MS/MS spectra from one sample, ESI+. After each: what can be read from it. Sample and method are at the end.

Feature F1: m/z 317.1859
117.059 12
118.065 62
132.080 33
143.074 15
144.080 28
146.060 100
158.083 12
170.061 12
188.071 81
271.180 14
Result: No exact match. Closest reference: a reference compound, CCC(C)C(NC(Cc1c[nH]c2ccccc12)C(=O)O)C(=O)O ([M+H]+ 319.1652), shifted by -1.9793 (+CH2 -O). That gives C18H24N2O3 ([M+H]+). Treat the relationship as a lead only. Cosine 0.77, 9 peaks. Retention time: 4.1 min.
Peak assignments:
271.180 C17H23N2O+
188.071 C11H10NO2+
170.061 C11H8NO+
158.083 C7H12NO3+
146.060 C9H8NO+
144.080 C10H10N+
118.065 C8H8N+

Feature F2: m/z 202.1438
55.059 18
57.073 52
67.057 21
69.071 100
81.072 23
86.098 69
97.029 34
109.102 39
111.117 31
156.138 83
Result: C10H20NO3+; most likely C10H19NO3 as [M+H]+. No structure assigned. (p = 0.93). Retention time: 4.2 min.
Peak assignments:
156.138 C9H18NO+
111.117 C8H15+
109.102 C8H13+
97.029 C5H5O2+
86.098 C5H12N+
69.071 C5H9+

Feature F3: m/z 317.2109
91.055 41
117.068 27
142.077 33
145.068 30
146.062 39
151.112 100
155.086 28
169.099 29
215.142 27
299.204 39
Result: Composition C20H29O3+; not identified further. (p = 1.00). Retention time: 4.3 min.
Peak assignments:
299.204 C20H27O2+
215.142 C15H19O+
155.086 C12H11+
151.112 C10H15O+
91.055 C7H7+

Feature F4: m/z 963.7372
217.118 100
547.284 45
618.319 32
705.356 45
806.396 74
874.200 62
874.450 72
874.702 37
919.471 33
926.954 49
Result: No annotation. Retention time: 4.6 min.

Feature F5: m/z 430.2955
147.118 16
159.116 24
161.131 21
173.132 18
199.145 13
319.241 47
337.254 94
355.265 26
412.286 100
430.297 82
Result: Composition C26H40NO4+; not identified further. (p = 1.00). Retention time: 4.6 min.
Peak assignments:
430.297 C26H40NO4+ (precursor)
412.286 C26H38NO3+
355.265 C24H35O2+
337.254 C24H33O+
319.241 C24H31+
173.132 C13H17+
147.118 C11H15+

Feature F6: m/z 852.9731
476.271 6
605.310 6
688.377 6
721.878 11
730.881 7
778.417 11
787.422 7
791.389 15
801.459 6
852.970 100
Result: Unassigned. Retention time: 4.6 min.

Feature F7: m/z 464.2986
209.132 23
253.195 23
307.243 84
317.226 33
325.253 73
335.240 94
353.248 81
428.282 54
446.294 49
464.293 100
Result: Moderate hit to Glyco-delta22-omega-muricholic acid, CC(C=CC(=O)NCC(=O)O)C1CCC2C3C(O)C(O)C4CC(O)CCC4(C)C3CCC12C; C26H41NO6 as [M+H]+. The formula is firmer than the structure. The spectrum does not separate it from CC(CCC(=O)N=CC(=O)O)C1CCC2C3C(O)C(O)C4CC(O)CCC4(C)C3CCC12C. Belongs to Lipids and lipid-like molecules > Steroids and steroid derivatives. Retention time: 4.7 min.
Peak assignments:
353.248 C24H33O2+
335.240 C24H31O+
325.253 C23H33O+
317.226 C24H29+
307.243 C23H31+
253.195 C19H25+
209.132 C16H17+

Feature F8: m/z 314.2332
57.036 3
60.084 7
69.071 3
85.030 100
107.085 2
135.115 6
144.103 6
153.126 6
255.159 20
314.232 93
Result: CAR 10:1, C17H32NO4, [M]+ (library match). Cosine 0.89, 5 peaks. Retention time: 4.8 min.
Peak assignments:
314.232 C17H32NO4+ (precursor)
255.159 C14H23O4+
85.030 C4H5O2+

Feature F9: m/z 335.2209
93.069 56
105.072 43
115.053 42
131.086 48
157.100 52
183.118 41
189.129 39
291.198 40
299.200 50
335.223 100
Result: Composition C20H31O4+; not identified further. (p = 1.00). Retention time: 4.8 min.
Peak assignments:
335.223 C20H31O4+ (precursor)
299.200 C20H27O2+
291.198 C18H27O3+
189.129 C13H17O+
183.118 C14H15+
131.086 C10H11+
105.072 C8H9+
93.069 C7H9+
Chance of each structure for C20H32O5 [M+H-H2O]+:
15-keto Prostaglandin E1, CCCCCC(=O)C=CC1C(O)CC(=O)C1CCCCCCC(=O)O (0.30)
Thromboxane A2, CCCCCC(O)C=CC1OC2CC(O2)C1CC=CCCCC(=O)O (0.24)
other (0.46)

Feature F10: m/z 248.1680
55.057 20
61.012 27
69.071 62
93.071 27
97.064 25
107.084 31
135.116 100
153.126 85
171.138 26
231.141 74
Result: Composition C12H26NO2S+; not identified further. (p = 0.98). Retention time: 4.8 min.
Peak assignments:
231.141 C12H23O2S+
171.138 C10H19O2+
135.116 C10H15+
97.064 C6H9O+
93.071 C7H9+
69.071 C5H9+
61.012 C2H5S+

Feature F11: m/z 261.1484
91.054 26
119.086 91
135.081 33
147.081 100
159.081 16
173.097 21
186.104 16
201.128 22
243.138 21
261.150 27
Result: Composition C16H21O3+; not identified further. (p = 1.00). Retention time: 4.8 min.
Peak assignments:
261.150 C16H21O3+ (precursor)
243.138 C16H19O2+
201.128 C14H17O+
173.097 C12H13O+
159.081 C11H11O+
147.081 C10H11O+
135.081 C9H11O+
119.086 C9H11+
91.054 C7H7+

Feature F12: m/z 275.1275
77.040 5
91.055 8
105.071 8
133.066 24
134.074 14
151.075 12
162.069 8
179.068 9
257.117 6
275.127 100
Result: Composition C16H19O4+; not identified further. (p = 0.99). Retention time: 4.9 min.
Peak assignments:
275.127 C16H19O4+ (precursor)
257.117 C16H17O3+
133.066 C9H9O+
105.071 C8H9+
91.055 C7H7+
77.040 C6H5+

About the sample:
Organism or sample type: Homo sapiens
MS platform: Q-Tof Premier
Study design: Serum metabolomics of human samples analysed by LC-MS on a Q-Tof Premier.
Method: Q-Tof Premier
Material: serum
Data set: serum metabolomics
Tags: serum, metabolomics
Accession: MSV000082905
